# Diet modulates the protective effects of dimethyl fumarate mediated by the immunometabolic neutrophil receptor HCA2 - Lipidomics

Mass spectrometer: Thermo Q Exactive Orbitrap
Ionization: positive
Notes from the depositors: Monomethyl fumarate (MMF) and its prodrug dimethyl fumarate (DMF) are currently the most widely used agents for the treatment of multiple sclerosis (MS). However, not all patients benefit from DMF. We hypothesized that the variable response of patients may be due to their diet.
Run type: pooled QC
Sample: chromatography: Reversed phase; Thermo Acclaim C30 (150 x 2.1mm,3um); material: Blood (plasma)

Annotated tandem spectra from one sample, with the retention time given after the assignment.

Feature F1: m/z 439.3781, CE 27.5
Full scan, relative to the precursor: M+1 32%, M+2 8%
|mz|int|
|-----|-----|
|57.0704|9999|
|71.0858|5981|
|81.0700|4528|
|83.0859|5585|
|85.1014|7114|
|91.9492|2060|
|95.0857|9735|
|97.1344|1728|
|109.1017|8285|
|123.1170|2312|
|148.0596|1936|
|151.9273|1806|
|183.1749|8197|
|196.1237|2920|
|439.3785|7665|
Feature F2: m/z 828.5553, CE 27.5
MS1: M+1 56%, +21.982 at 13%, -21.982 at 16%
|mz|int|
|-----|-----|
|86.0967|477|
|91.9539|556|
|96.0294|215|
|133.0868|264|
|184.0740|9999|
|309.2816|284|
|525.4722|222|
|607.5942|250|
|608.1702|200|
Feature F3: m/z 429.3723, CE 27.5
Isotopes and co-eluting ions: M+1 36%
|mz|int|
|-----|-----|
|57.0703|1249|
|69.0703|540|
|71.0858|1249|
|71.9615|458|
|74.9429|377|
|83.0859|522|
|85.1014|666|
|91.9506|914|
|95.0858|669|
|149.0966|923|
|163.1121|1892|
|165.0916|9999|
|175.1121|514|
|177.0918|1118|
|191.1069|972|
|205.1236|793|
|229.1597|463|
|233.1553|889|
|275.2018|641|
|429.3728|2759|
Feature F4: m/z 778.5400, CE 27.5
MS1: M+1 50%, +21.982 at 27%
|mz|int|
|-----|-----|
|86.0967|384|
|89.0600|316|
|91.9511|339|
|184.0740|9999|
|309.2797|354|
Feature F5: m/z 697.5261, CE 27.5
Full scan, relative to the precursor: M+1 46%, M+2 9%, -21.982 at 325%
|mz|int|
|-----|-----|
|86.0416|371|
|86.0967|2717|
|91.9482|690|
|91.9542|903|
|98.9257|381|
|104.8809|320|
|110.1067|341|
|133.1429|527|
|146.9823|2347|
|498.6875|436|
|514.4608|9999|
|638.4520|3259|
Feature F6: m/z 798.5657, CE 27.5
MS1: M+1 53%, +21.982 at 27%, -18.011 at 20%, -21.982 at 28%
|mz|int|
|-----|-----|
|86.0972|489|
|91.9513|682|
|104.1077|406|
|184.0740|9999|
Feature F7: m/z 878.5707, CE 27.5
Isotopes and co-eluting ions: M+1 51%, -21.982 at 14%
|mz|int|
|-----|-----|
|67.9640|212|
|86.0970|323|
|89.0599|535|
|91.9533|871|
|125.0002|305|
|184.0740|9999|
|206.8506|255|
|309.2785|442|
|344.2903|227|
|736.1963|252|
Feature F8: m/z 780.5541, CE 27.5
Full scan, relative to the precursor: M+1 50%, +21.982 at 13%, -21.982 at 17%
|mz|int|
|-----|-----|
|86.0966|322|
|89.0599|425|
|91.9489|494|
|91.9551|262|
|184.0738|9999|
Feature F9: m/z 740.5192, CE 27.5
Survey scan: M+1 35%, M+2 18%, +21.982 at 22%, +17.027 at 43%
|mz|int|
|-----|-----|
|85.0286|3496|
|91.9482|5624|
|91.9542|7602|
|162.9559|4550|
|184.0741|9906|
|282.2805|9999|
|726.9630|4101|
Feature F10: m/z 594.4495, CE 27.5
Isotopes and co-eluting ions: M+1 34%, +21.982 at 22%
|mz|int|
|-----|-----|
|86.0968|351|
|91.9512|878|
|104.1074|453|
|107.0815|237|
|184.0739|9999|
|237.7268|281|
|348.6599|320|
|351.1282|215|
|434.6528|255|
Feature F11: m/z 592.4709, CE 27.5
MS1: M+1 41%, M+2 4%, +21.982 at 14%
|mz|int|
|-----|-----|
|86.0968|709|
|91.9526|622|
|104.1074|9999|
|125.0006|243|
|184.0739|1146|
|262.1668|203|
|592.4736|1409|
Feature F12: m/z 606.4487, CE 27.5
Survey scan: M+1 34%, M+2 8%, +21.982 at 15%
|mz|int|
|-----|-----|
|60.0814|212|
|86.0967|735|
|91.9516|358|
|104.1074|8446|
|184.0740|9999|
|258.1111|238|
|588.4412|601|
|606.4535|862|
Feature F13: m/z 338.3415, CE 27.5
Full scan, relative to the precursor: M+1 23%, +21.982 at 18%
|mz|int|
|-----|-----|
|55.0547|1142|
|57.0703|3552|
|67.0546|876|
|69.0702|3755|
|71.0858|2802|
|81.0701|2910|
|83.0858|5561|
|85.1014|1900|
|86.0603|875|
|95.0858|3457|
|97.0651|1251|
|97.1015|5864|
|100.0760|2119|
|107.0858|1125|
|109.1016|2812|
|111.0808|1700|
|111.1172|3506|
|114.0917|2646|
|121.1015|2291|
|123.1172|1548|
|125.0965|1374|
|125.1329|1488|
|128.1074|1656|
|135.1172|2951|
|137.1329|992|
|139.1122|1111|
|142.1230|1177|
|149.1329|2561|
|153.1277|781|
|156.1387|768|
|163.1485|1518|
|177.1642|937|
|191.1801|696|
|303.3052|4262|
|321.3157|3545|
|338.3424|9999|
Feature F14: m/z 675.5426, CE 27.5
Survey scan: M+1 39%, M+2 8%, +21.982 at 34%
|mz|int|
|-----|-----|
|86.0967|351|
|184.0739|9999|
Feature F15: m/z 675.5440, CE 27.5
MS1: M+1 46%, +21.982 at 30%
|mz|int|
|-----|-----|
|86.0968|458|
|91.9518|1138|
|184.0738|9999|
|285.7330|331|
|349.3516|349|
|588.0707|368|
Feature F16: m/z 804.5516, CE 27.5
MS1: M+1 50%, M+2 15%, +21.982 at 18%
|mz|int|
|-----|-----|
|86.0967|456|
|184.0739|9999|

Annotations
F1 (439.3781): Ion C27H51O4+, likely [M+H-H2O]+ of C27H52O5; structure open. Likely class: Glycerolipids. Elutes at 399 s.
Peak assignments: m/z 439.3785 C27H51O4+ (precursor) | m/z 183.1749 C12H23O+ | m/z 123.1170 C9H15+ | m/z 109.1017 C8H13+ | m/z 95.0857 C7H11+ | m/z 85.1014 C6H13+ | m/z 83.0859 C6H11+ | m/z 81.0700 C6H9+ | m/z 71.0858 C5H11+ | m/z 57.0704 C4H9+
F2 (828.5553): PC 40:9, C48H78NO8P, [M+H]+; phosphatidylcholine by its class-specific fragments. Elutes at 388 s.
Peak assignments: m/z 184.0740 C5H15NO4P+ | m/z 86.0967 C5H12N+
F3 (429.3723): The ion is C29H49O2+. Likely class: Prenol lipids. Elutes at 414 s.
Candidates, with the chance of each: Cc1c(C)c2c(c(C)c1O)C=CC(C)(CCCC(C)CCCC(C)CCCC(C)C)O2 as [M+H]+ (12%) | Tocopherylquinone, CC1=C(C)C(=O)C(CCC(C)(O)CCCC(C)CCCC(C)CCCC(C)C)=C(C)C1=O as [M+H-H2O]+ (9%) | Cc1c(C)c2c(c(C)c1O)CCC(C)(CCCC(C)CCCC(C)CCCC(C)(C)O)O2 as [M+H-H2O]+ (4%) | 13-hydroxy-alpha-tocopherol, Cc1c(C)c2c(c(C)c1O)CCC(C)(CCCC(C)CCCC(C)CCCC(C)CO)O2 as [M+H-H2O]+ (3%) | not listed (72%)
Peak assignments: m/z 429.3728 C29H49O2+ (precursor) | m/z 275.2018 C18H27O2+ (C11H22 lost) | m/z 233.1553 C15H21O2+ (C14H28 lost) | m/z 229.1597 C16H21O+ | m/z 205.1236 C13H17O2+ | m/z 191.1069 C12H15O2+ | m/z 177.0918 C11H13O2+ | m/z 175.1121 C12H15O+ | m/z 165.0916 C10H13O2+ | m/z 163.1121 C11H15O+ | m/z 149.0966 C10H13O+ | m/z 95.0858 C7H11+ | m/z 85.1014 C6H13+ | m/z 83.0859 C6H11+ | m/z 71.0858 C5H11+ | m/z 69.0703 C5H9+ | m/z 57.0703 C4H9+
F4 (778.5400): Lipid: PC 36:6 (C44H76NO8P, [M+H]+). Elutes at 391 s.
Peak assignments: m/z 184.0740 C5H15NO4P+
F5 (697.5261): [M+Na]+ of SM 32:1;O2, C37H75N2O6P. Estimated probability 0.93. Elutes at 408 s.
Peak assignments: m/z 638.4520 C34H66NNaO6P+ (C3H9N lost) | m/z 146.9823 C2H5NaO4P+ | m/z 86.0967 C5H12N+
F6 (798.5657): [M+H]+ of PC 36:4;O, C44H80NO9P. Estimated probability 0.96. Elutes at 390 s.
Peak assignments: m/z 184.0740 C5H15NO4P+ | m/z 104.1077 C5H14NO+ | m/z 86.0972 C5H12N+
F7 (878.5707): [M+H]+ of PC 44:12, C52H80NO8P (rule-based lipid annotation). Sum composition; the individual chains are not resolved. Elutes at 401 s.
Peak assignments: m/z 309.2785 C20H37O2+ | m/z 184.0740 C5H15NO4P+
F8 (780.5541): phosphatidylcholine; PC 36:5; C44H78NO8P; [M+H]+. Only the total of carbons and double bonds is known. Elutes at 366 s.
Peak assignments: m/z 184.0738 C5H15NO4P+
F9 (740.5192): Ion formula probably C41H75NO8P+. Estimated probability 0.76. Elutes at 423 s.
Peak assignments: m/z 282.2805 C18H36NO+ | m/z 184.0741 C5H15NO4P+ | m/z 85.0286 C4H5O2+
F10 (594.4495): LPC 23:0, C31H64NO7P, [M+H]+; lysophosphatidylcholine by its class-specific fragments. The spectrum gives chain length, not branching or attachment site. Elutes at 378 s.
Peak assignments: m/z 184.0739 C5H15NO4P+ | m/z 104.1074 C5H14NO+
F11 (592.4709): [M+H]+ of LPC O-24:1, C32H66NO6P. Elutes at 391 s.
Peak assignments: m/z 592.4736 C32H67NO6P+ (precursor) | m/z 184.0739 C5H15NO4P+ | m/z 104.1074 C5H14NO+ | m/z 86.0968 C5H12N+
F12 (606.4487): lysophosphatidylcholine; LPC 24:1; C32H64NO7P; [M+H]+. Double-bond position and branching are not determined. Elutes at 358 s.
Peak assignments: m/z 606.4535 C32H65NO7P+ (precursor) | m/z 588.4412 C32H63NO6P+ (H2O lost) | m/z 184.0740 C5H15NO4P+ | m/z 104.1074 C5H14NO+ | m/z 86.0967 C5H12N+
F13 (338.3415): [M+H]+ of FA 22:1 amide, C22H43NO; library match, given at the level the spectrum supports. Elutes at 347 s.
Peak assignments: m/z 338.3424 C22H44NO+ (precursor) | m/z 321.3157 C22H41O+ (NH3 lost) | m/z 303.3052 C22H39+ (H2O + NH3 lost) | m/z 177.1642 C13H21+ (C9H23NO lost) | m/z 163.1485 C12H19+ (C10H25NO lost) | m/z 156.1387 C9H18NO+ (C13H26 lost) | m/z 153.1277 C10H17O+ (C12H27N lost) | m/z 149.1329 C11H17+ (C11H27NO lost) | m/z 142.1230 C8H16NO+ (C14H28 lost) | m/z 139.1122 C9H15O+ (C13H29N lost) | m/z 137.1329 C10H17+ | m/z 135.1172 C10H15+ | m/z 128.1074 C7H14NO+ | m/z 125.1329 C9H17+ | m/z 125.0965 C8H13O+ | m/z 123.1172 C9H15+ | m/z 121.1015 C9H13+ | m/z 114.0917 C6H12NO+ | m/z 111.1172 C8H15+ | m/z 111.0808 C7H11O+ | m/z 109.1016 C8H13+ | m/z 107.0858 C8H11+ | m/z 100.0760 C5H10NO+ | m/z 97.1015 C7H13+ | m/z 97.0651 C6H9O+ | m/z 95.0858 C7H11+ | m/z 86.0603 C4H8NO+ | m/z 85.1014 C6H13+ | m/z 83.0858 C6H11+ | m/z 81.0701 C6H9+ | m/z 71.0858 C5H11+ | m/z 69.0702 C5H9+ | m/z 67.0546 C5H7+ | m/z 57.0703 C4H9+
F14 (675.5426): Ion C37H76N2O6P+, likely [M+H]+ of C37H75N2O6P; structure open. Elutes at 425 s.
Peak assignments: m/z 184.0739 C5H15NO4P+
F15 (675.5440): Lipid: SM 32:1;O2 (C37H75N2O6P, [M+H]+). Only the total of carbons and double bonds is known. Elutes at 401 s.
Peak assignments: m/z 184.0738 C5H15NO4P+ | m/z 86.0968 C5H12N+
F16 (804.5516): Ion C46H79NO8P+, likely [M+H]+ of C46H78NO8P; structure open. Likely class: Glycerophospholipids. Estimated probability 0.98. Elutes at 425 s.
Peak assignments: m/z 184.0739 C5H15NO4P+ | m/z 86.0967 C5H12N+
